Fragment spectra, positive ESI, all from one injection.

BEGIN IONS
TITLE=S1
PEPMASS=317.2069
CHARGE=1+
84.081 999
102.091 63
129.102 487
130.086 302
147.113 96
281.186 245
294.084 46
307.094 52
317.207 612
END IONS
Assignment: Ion C15H29N2O5+, likely [M+H]+ of C15H28N2O5; structure open. Class: Carboxylic acids and derivatives. tR 134 s.
Annotated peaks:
  317.207 C15H29N2O5+ (precursor)
  281.186 C15H25N2O3+
  147.113 C6H15N2O2+
  130.086 C6H12NO2+
  129.102 C6H13N2O+
  102.091 C5H12NO+
  84.081 C5H10N+
Chance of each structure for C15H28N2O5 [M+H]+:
  0.17 9-[[(1S)-5-amino-1-carboxypentyl]amino]-9-oxononanoic acid, NCCCCC(NC(=O)CCCCCCCC(=O)O)C(=O)O (in silico)
  0.11 9-[[(5S)-5-amino-5-carboxypentyl]amino]-9-oxononanoic acid, NC(CCCCNC(=O)CCCCCCCC(=O)O)C(=O)O
  0.72 none of these

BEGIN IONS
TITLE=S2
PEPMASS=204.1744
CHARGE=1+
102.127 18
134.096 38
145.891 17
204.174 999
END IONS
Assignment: Ion formula C14H22N+; adduct and structure open. tR 603 s.
Annotated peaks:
  204.174 C14H22N+ (precursor)
  134.096 C9H12N+
  102.127 C6H16N+

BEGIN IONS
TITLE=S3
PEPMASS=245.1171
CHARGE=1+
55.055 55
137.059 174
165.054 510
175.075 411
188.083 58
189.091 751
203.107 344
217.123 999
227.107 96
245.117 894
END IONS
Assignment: Ion formula C15H17O3+; adduct and structure open. tR 213 s.
Annotated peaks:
  245.117 C15H17O3+ (precursor)
  227.107 C15H15O2+
  217.123 C14H17O2+
  203.107 C13H15O2+
  189.091 C12H13O2+
  175.075 C11H11O2+
  165.054 C9H9O3+
  137.059 C8H9O2+
  55.055 C4H7+

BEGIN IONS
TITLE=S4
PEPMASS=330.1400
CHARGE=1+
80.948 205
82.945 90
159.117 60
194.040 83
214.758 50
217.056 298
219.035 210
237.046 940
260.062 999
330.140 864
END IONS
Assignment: Ion C12H20N5O6+, likely [2M+NH4]+ of C6H8N2O3; structure open. Class: Diazines. Another ion of the same compound would help confirm this. tR 239 s.
Annotated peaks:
  330.140 C12H20N5O6+ (precursor)
  260.062 C7H10N5O6+
  219.035 C5H7N4O6+
  217.056 C6H9N4O5+
  194.040 C4H8N3O6+

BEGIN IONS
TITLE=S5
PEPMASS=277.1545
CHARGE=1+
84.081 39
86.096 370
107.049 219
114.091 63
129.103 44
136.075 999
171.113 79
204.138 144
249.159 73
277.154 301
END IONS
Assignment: Level 2: Cyclo(Tyr-Leu) | C15H20N2O3 | [M+H]+ | C1(Cc2ccc(O)cc2)NC(=O)C(CC(C)C)NC1=O Stereochemistry is not determined. Class: Organic acids and derivatives > Carboxylic acids and derivatives. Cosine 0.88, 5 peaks. tR 144 s.
Annotated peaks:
  277.154 C15H21N2O3+ (precursor)
  204.138 C13H18NO+
  171.113 C8H15N2O2+
  136.075 C8H10NO+
  107.049 C7H7O+
  86.096 C5H12N+

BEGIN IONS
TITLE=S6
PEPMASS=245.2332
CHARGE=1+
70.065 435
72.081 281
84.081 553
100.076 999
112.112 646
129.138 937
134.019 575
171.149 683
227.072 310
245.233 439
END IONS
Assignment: [M+H]+ of C12H28N4O. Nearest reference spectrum N1-acetylspermine, CC(O)=NCCCNCCCCNCCCN; the fit is partial, so an isomer is as likely. (Organic acids and derivatives / Carboxylic acids and derivatives). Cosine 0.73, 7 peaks. tR 15 s.
Annotated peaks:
  245.233 C12H29N4O+ (precursor)
  171.149 C9H19N2O+
  129.138 C7H17N2+
  112.112 C7H14N+
  100.076 C5H10NO+
  84.081 C5H10N+
  72.081 C4H10N+
  70.065 C4H8N+

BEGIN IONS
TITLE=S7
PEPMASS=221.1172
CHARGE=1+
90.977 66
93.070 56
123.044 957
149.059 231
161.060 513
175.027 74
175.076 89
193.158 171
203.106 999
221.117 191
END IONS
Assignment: Ion formula C13H17O3+; adduct and structure open. tR 222 s.
Annotated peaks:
  221.117 C13H17O3+ (precursor)
  203.106 C13H15O2+
  175.076 C11H11O2+
  161.060 C10H9O2+
  149.059 C9H9O2+
  123.044 C7H7O2+
  93.070 C7H9+

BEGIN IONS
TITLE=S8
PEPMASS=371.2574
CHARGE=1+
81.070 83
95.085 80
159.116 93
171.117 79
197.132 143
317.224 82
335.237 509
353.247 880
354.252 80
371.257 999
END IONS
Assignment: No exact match. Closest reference: Deoxycholic acid, CC(CCC(=O)O)C1CCC2C3CCC4CC(O)CCC4(C)C3CC(O)C12C ([M+H-H2O]+ 375.2894), shifted by -4.0313 (-H4). That gives C24H35O3+. The scaffold is a hypothesis. tR 277 s.
Annotated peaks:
  371.257 C24H35O3+ (precursor)
  353.247 C24H33O2+
  335.237 C24H31O+
  197.132 C15H17+
  171.117 C13H15+
  159.116 C12H15+
  95.085 C7H11+
  81.070 C6H9+

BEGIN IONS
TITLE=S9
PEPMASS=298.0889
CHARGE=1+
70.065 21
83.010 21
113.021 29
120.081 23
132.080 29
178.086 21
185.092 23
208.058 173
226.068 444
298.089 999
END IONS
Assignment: Ion C11H17NNaO7+, likely [M+Na]+ of C11H17NO7; structure open. tR 29 s.
Annotated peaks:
  298.089 C11H17NNaO7+ (precursor)
  226.068 C8H13NNaO5+
  208.058 C8H11NNaO4+
  178.086 C10H12NO2+
  132.080 C9H10N+
  120.081 C8H10N+
  113.021 C3H6NaO3+
  83.010 C2H4NaO2+
  70.065 C4H8N+
Chance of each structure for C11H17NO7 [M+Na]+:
  0.48 CC(O)=NC1C2OCC(O2)C(O)C1OC(C)C(=O)O
  0.05 CC(=O)NC1C2COC(O2)C(O)C1OC(C)C(=O)O
  0.47 none of these

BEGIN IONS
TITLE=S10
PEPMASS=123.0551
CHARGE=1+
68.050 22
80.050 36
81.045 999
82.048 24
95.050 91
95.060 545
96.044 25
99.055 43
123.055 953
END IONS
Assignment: Ion formula C6H7N2O+; adduct and structure open. Class: Azoles. tR 16 s.
Annotated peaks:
  123.055 C6H7N2O+ (precursor)
  95.060 C5H7N2+
  81.045 C4H5N2+

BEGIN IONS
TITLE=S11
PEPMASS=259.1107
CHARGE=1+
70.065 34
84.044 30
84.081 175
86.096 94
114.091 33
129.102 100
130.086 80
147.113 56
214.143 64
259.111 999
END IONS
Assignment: Ion C11H19N2O3S+, likely [M+H]+ of C11H18N2O3S; structure open. tR 29 s.
Annotated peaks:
  259.111 C11H19N2O3S+ (precursor)
  147.113 C6H15N2O2+
  130.086 C6H12NO2+
  129.102 C6H13N2O+
  114.091 C6H12NO+
  86.096 C5H12N+
  84.081 C5H10N+
  84.044 C4H6NO+
  70.065 C4H8N+

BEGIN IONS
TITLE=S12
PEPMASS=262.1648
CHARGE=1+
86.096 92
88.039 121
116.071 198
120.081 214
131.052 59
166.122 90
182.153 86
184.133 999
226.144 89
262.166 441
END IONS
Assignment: Ion C12H24NO5+, likely [M+H]+ of C12H23NO5; structure open. tR 133 s.
Annotated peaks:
  262.166 C12H24NO5+ (precursor)
  226.144 C12H20NO3+
  184.133 C10H18NO2+
  182.153 C11H20NO+
  166.122 C10H16NO+
  120.081 C8H10N+
  116.071 C5H10NO2+
  88.039 C3H6NO2+
  86.096 C5H12N+

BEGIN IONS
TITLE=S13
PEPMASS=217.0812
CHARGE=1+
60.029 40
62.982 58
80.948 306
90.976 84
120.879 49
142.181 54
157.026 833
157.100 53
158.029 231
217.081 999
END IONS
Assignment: Not annotated. tR 239 s.

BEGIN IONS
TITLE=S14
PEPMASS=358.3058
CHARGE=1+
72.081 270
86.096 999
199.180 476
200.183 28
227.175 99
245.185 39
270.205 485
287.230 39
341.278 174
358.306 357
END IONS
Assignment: Ion C19H40N3O3+, likely [M+H]+ of C19H39N3O3; structure open. tR 184 s.
Annotated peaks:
  358.306 C19H40N3O3+ (precursor)
  270.205 C15H28NO3+
  227.175 C12H23N2O2+
  199.180 C11H23N2O+
  86.096 C5H12N+
  72.081 C4H10N+
Chance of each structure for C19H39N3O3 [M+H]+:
  0.14 NCCCCNCCCNC(=O)CCCCCCCCCCC(=O)O (in silico)
  0.86 none of these

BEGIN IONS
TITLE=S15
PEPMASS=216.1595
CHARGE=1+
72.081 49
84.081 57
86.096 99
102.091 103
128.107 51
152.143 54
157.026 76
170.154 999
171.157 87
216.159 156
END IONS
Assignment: Ion C11H22NO3+, likely [M+H]+ of C11H21NO3; structure open. Class: Carboxylic acids and derivatives. tR 41 s.
Annotated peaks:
  216.159 C11H22NO3+ (precursor)
  170.154 C10H20NO+
  152.143 C10H18N+
  128.107 C7H14NO+
  102.091 C5H12NO+
  86.096 C5H12N+
  84.081 C5H10N+
  72.081 C4H10N+

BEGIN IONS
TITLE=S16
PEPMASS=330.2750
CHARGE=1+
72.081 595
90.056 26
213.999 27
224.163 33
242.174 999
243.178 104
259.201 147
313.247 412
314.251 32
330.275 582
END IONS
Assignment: Ion C17H36N3O3+, likely [M+H]+ of C17H35N3O3; structure open. tR 133 s.
Annotated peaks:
  330.275 C17H36N3O3+ (precursor)
  259.201 C13H27N2O3+
  242.174 C13H24NO3+
  72.081 C4H10N+
Chance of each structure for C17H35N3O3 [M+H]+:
  0.14 NCCCCNCCCNC(=O)CCCCCCCCC(=O)O (in silico)
  0.07 NCCCNCCCCNC(=O)CCCCCCCCC(=O)O (in silico)
  0.79 none of these

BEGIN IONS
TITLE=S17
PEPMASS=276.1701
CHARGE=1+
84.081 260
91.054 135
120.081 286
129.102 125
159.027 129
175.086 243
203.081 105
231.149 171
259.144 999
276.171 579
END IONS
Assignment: Ion formula C15H22N3O2+; adduct and structure open. Class: Carboxylic acids and derivatives. tR 38 s.
Annotated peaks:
  276.171 C15H22N3O2+ (precursor)
  259.144 C15H19N2O2+
  231.149 C14H19N2O+
  203.081 C11H11N2O2+
  175.086 C10H11N2O+
  129.102 C6H13N2O+
  120.081 C8H10N+
  91.054 C7H7+
  84.081 C5H10N+
Chance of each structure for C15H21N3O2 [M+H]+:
  0.41 3-(4-aminobutyl)-6-benzylpiperazine-2,5-dione, NCCCCC1NC(=O)C(Cc2ccccc2)NC1=O
  0.59 none of these

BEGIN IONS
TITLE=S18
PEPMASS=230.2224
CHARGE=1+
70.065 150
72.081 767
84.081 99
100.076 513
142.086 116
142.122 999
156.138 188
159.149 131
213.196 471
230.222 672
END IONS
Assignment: Ion C12H28N3O+, likely [M+H]+ of C12H27N3O; structure open. Class: Carboximidic acids and derivatives. tR 23 s.
Annotated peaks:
  230.222 C12H28N3O+ (precursor)
  213.196 C12H25N2O+
  159.149 C8H19N2O+
  156.138 C9H18NO+
  142.122 C8H16NO+
  100.076 C5H10NO+
  84.081 C5H10N+
  72.081 C4H10N+
  70.065 C4H8N+
Chance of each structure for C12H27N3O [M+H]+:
  0.11 CCCCC(=O)NCCCNCCCCN (in silico)
  0.05 CC(C)CC(=O)NCCCNCCCCN (in silico)
  0.84 none of these

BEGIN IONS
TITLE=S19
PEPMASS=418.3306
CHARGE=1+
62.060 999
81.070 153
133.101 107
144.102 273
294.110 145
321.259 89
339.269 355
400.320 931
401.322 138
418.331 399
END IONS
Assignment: Ion formula C26H44NO3+; adduct and structure open. Class: Steroids and steroid derivatives. tR 268 s.
Annotated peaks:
  418.331 C26H44NO3+ (precursor)
  400.320 C26H42NO2+
  144.102 C7H14NO2+
  133.101 C10H13+
  81.070 C6H9+
  62.060 C2H8NO+
Chance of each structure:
  0.19 CC(CCC(=O)OCCN)C1CCC2C3CC(O)C4CC(O)CCC4(C)C3CCC12C as [M+H-H2O]+
  0.05 CC(CCC(=O)NCCO)C1CCC2C3CCC4CC(=O)CCC4(C)C3CCC12C as [M+H]+ (in silico)
  0.04 CC(CCC(=O)OCCN)C1CCC2C3C(O)CC4CC(O)CCC4(C)C3CCC12C as [M+H-H2O]+ (in silico)
  0.03 CC(CCC(=O)OCCN)C1CCC2C3CCC4CC(O)CCC4(C)C3CC(O)C12C as [M+H-H2O]+ (in silico)
  0.69 none of these

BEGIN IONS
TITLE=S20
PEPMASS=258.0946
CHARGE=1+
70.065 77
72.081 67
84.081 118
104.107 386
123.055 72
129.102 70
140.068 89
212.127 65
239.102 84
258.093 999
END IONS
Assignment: Ion formula C9H17NNaO6+; adduct and structure open. Another ion of the same compound would help confirm this. tR 21 s.
Annotated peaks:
  258.093 C9H17NNaO6+ (precursor)
  140.068 C5H11NNaO2+
  104.107 C5H14NO+
  84.081 C5H10N+
  72.081 C4H10N+
  70.065 C4H8N+

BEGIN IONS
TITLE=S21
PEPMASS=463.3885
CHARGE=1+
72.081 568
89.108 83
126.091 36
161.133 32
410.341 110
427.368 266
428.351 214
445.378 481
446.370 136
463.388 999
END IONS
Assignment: Ion C28H51N2O3+, likely [M+H]+ of C28H50N2O3; structure open. Class: Steroids and steroid derivatives. tR 245 s.
Annotated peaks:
  463.388 C28H51N2O3+ (precursor)
  445.378 C28H49N2O2+
  428.351 C28H46NO2+
  427.368 C28H47N2O+
  410.341 C28H44NO+
  161.133 C12H17+
  126.091 C7H12NO+
  89.108 C4H13N2+
  72.081 C4H10N+

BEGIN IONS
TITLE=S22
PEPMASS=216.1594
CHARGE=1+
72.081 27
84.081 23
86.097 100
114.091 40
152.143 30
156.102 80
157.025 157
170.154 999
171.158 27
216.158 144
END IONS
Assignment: Ion C11H22NO3+, likely [M+H]+ of C11H21NO3; structure open. Class: Carboxylic acids and derivatives. tR 66 s.
Annotated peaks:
  216.158 C11H22NO3+ (precursor)
  170.154 C10H20NO+
  156.102 C8H14NO2+
  114.091 C6H12NO+
  86.097 C5H12N+
Chance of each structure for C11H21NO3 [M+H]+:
  0.23 CCC(C)C(NC(C)CC(C)=O)C(=O)O
  0.11 CC(=O)CC(C)NC(CC(C)C)C(=O)O
  0.66 none of these

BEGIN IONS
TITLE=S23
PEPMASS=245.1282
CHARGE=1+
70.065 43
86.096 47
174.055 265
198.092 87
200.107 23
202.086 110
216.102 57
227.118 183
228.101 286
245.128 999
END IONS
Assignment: Ion formula C14H17N2O2+; adduct and structure open. tR 145 s.
Annotated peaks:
  245.128 C14H17N2O2+ (precursor)
  228.101 C14H14NO2+
  227.118 C14H15N2O+
  216.102 C13H14NO2+
  202.086 C12H12NO2+
  200.107 C13H14NO+
  198.092 C13H12NO+
  174.055 C10H8NO2+
  86.096 C5H12N+
  70.065 C4H8N+

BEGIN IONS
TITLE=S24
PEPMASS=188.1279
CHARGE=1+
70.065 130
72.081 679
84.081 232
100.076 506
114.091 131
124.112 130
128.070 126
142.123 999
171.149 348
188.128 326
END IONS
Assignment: Ion formula C9H18NO3+; adduct and structure open. tR 21 s.
Annotated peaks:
  188.128 C9H18NO3+ (precursor)
  142.123 C8H16NO+
  128.070 C6H10NO2+
  124.112 C8H14N+
  114.091 C6H12NO+
  100.076 C5H10NO+
  84.081 C5H10N+
  72.081 C4H10N+
  70.065 C4H8N+

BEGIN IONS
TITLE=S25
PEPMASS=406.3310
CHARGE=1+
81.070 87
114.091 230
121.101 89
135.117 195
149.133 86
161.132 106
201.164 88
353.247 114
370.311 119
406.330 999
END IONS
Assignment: Ion C25H44NO3+, likely [M+H]+ of C25H43NO3; structure open. Class: Steroids and steroid derivatives. tR 285 s.
Annotated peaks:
  406.330 C25H44NO3+ (precursor)
  370.311 C25H40NO+
  201.164 C15H21+
  161.132 C12H17+
  149.133 C11H17+
  135.117 C10H15+
  121.101 C9H13+
  114.091 C6H12NO+
  81.070 C6H9+
Chance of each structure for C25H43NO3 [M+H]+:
  0.07 COC(=O)CCC(C)C1CCC2C3C(O)CC4CC(N)CCC4(C)C3CCC12C
  0.07 CC(CC(=O)N(C)C)C1CCC2C3C(O)CC4CC(O)CCC4(C)C3CCC12C (in silico)
  0.05 CNC(=O)CCC(C)C1CCC2C3C(O)CC4CC(O)CCC4(C)C3CCC12C (in silico)
  0.04 COC(=O)CCC(C)C1CCC2C3C(N)CC4CC(O)CCC4(C)C3CCC12C
  0.77 none of these

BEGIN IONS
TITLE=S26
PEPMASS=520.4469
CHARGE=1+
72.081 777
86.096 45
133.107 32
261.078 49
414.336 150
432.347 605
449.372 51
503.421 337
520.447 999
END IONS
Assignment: Ion C31H58N3O3+, likely [M+H]+ of C31H57N3O3; structure open. Class: Steroids and steroid derivatives. tR 222 s.
Annotated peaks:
  520.447 C31H58N3O3+ (precursor)
  503.421 C31H55N2O3+
  449.372 C27H49N2O3+
  432.347 C27H46NO3+
  86.096 C5H12N+
  72.081 C4H10N+
Chance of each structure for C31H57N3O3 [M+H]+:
  0.13 CC(CCC(=O)NCCCNCCCCN)C1CCC2C3CC(O)C4CC(O)CCC4(C)C3CCC12C (in silico)
  0.06 CC(CCC(=O)NCCCCNCCCN)C1CCC2C3CCC4CC(O)CCC4(C)C3CC(O)C12C (in silico)
  0.03 CC(CCC(=O)NCCCNCCCCN)C1CCC2C3C(O)CC4CC(O)CCC4(C)C3CCC12C (in silico)
  0.78 none of these

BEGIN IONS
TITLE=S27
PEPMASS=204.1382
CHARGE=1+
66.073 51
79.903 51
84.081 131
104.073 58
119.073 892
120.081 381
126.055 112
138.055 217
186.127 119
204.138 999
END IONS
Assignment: Ion formula C13H18NO+; adduct and structure open. tR 127 s.
Annotated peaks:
  204.138 C13H18NO+ (precursor)
  186.127 C13H16N+
  120.081 C8H10N+
  119.073 C8H9N+•
  84.081 C5H10N+

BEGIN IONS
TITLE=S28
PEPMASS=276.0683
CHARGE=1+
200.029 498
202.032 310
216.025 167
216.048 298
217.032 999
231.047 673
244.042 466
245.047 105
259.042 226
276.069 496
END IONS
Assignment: Ion formula C14H14NO3S+; adduct and structure open. tR 253 s.
Annotated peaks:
  276.069 C14H14NO3S+ (precursor)
  259.042 C14H11O3S+
  244.042 C13H10NO2S+
  231.047 C13H11O2S+
  217.032 C12H9O2S+
  216.048 C12H10NOS+
  216.025 C12H8O2S+•
  202.032 C11H8NOS+
  200.029 C12H8OS+•

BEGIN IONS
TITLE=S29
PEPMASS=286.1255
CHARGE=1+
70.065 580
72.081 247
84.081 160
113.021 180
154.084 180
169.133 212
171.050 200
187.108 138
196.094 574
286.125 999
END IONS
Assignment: Ion formula C11H21NNaO6+; adduct and structure open. Class: Carboxylic acids and derivatives. tR 25 s.
Annotated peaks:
  286.125 C11H21NNaO6+ (precursor)
  196.094 C8H15NNaO3+
  154.084 C6H13NNaO2+
  113.021 C3H6NaO3+
  84.081 C5H10N+
  72.081 C4H10N+
  70.065 C4H8N+

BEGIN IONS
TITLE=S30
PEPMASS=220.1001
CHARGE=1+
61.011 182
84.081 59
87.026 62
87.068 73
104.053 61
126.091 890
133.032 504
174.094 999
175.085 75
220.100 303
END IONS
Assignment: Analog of Methionine (CSCCC(N)C(=O)O); mass difference +70.0419, +C4H6O. Likely C9H17NO3S, observed as [M+H]+. The scaffold is a hypothesis. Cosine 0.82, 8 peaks. tR 25 s.
Annotated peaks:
  220.100 C9H18NO3S+ (precursor)
  174.094 C8H16NOS+
  133.032 C5H9O2S+
  126.091 C7H12NO+
  104.053 C4H10NS+
  87.026 C4H7S+
  61.011 C2H5S+

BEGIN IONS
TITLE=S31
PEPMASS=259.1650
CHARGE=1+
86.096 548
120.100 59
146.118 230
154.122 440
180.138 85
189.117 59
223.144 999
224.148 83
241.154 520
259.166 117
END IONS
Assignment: Ion formula C12H23N2O4+; adduct and structure open. tR 186 s.
Annotated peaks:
  259.166 C12H23N2O4+ (precursor)
  241.154 C12H21N2O3+
  223.144 C12H19N2O2+
  180.138 C11H18NO+
  154.122 C9H16NO+
  146.118 C7H16NO2+
  86.096 C5H12N+

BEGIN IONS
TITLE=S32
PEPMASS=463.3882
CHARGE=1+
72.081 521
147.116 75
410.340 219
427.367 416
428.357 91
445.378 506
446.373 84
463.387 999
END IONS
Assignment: Ion C28H51N2O3+, likely [M+H]+ of C28H50N2O3; structure open. Class: Steroids and steroid derivatives. tR 275 s.
Annotated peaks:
  463.387 C28H51N2O3+ (precursor)
  445.378 C28H49N2O2+
  427.367 C28H47N2O+
  410.340 C28H44NO+
  147.116 C11H15+
  72.081 C4H10N+

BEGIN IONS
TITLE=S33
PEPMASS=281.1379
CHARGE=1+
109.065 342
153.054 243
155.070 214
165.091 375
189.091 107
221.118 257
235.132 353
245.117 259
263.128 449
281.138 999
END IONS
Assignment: Ion formula C15H21O5+; adduct and structure open. tR 221 s.
Annotated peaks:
  281.138 C15H21O5+ (precursor)
  263.128 C15H19O4+
  245.117 C15H17O3+
  235.132 C14H19O3+
  221.118 C13H17O3+
  189.091 C12H13O2+
  165.091 C10H13O2+
  155.070 C8H11O3+
  153.054 C8H9O3+
  109.065 C7H9O+

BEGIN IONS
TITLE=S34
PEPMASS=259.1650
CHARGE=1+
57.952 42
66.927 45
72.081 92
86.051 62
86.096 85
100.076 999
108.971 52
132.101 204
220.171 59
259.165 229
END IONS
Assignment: Ion C12H23N2O4+, likely [M+H]+ of C12H22N2O4; structure open. Class: Carboxylic acids and derivatives. tR 72 s.
Annotated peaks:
  259.165 C12H23N2O4+ (precursor)
  132.101 C6H14NO2+
  100.076 C5H10NO+
  86.096 C5H12N+
  72.081 C4H10N+

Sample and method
Organism: Rattus norvegicus
Acquired on: Q Exactive
Run details: material: cecum; extract: 50% MeOH; method: C18 reverse phase, positive mode, Q Exactive; setting: site NY
Dataset: CMI - SEED - Cecum Metabolomics
Accession: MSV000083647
